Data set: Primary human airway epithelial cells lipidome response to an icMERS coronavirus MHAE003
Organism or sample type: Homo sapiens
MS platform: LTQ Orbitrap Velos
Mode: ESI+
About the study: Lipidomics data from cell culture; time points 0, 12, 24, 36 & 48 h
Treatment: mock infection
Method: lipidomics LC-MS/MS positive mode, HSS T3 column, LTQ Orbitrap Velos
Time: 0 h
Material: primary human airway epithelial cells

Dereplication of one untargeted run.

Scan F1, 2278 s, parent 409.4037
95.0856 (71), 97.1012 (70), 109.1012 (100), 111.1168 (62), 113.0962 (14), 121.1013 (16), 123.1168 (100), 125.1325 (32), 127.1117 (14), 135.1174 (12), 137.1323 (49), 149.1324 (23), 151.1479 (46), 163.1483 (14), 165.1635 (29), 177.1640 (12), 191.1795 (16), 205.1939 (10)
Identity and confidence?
Likely formula C27H52O2 ([M+H]+, ion C27H53O2+). Confidence 0.94.
Peaks:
  m/z 205.1939 C15H25+
  m/z 191.1795 C14H23+
  m/z 177.1640 C13H21+
  m/z 165.1635 C12H21+
  m/z 163.1483 C12H19+
  m/z 151.1479 C11H19+
  m/z 149.1324 C11H17+
  m/z 137.1323 C10H17+
  m/z 135.1174 C10H15+
  m/z 127.1117 C8H15O+
  m/z 125.1325 C9H17+
  m/z 123.1168 C9H15+
  m/z 121.1013 C9H13+
  m/z 113.0962 C7H13O+
  m/z 111.1168 C8H15+
  m/z 109.1012 C8H13+
  m/z 97.1012 C7H13+
  m/z 95.0856 C7H11+

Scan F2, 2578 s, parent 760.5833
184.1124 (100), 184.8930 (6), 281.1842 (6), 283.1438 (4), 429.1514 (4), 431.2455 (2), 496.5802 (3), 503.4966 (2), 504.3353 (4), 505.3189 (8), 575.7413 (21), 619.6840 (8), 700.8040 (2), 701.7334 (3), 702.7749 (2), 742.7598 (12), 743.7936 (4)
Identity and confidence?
Ion formula C42H83NO8P+; adduct and structure open. Class: Glycerophospholipids. Confidence 0.94.
Peaks:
  m/z 184.1124 C13H14N+
